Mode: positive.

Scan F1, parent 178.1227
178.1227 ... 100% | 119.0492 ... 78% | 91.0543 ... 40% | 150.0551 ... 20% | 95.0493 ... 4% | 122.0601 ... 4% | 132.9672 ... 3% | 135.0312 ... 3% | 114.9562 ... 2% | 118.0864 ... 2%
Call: The ion is C11H16NO+. Elutes at 16.9 min.
Structure candidates for C11H16NO [M]+, most likely first: [(E)-2-(4-hydroxyphenyl)ethenyl]-trimethylazanium, C[N+](C)(C)C=Cc1ccc(O)cc1 12%; trimethyl(phenacyl)azanium, C[N+](C)(C)CC(=O)c1ccccc1 10%; trimethyl-(4-methylbenzoyl)azanium, Cc1ccc(C(=O)[N+](C)(C)C)cc1 6%; (2-formylphenyl)methyl-trimethylazanium, C[N+](C)(C)Cc1ccccc1C=O 5%; something else 67%

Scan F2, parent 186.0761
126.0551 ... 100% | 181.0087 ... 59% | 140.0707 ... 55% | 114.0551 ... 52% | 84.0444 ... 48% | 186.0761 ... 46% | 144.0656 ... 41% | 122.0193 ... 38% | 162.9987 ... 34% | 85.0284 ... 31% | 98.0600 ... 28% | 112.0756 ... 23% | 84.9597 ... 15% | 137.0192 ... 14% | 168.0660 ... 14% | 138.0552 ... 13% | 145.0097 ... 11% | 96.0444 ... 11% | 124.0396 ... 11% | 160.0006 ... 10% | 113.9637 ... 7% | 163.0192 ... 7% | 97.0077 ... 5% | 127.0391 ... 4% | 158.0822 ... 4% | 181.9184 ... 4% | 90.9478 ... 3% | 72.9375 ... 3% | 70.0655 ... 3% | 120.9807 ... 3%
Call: The ion is C8H12NO4+. Elutes at 16.9 min.

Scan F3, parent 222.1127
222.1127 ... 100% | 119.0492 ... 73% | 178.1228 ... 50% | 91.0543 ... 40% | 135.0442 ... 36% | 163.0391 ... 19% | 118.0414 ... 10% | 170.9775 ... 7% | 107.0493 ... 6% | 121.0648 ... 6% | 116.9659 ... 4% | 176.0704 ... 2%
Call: The ion is C12H16NO3+. Elutes at 16.9 min.

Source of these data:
Organism: Solanum lycopersicum
Mass spectrometer: Q Exactive
Study design: Untargeted LC-MS profiling of tomato (Solanum lycopersicum) tissues, seedlings, soil and endophytic fungi (Ampelomyces, Penicillium). The design compares plant parts and seedling stages.
Preparation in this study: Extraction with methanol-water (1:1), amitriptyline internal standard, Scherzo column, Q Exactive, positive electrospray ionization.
Material: Leaves
Method: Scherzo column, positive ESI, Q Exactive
Extract: methanol-water (1:1)
Title: Tomato Endophyte Positive Mode
Tags: Tomato, Endophyte
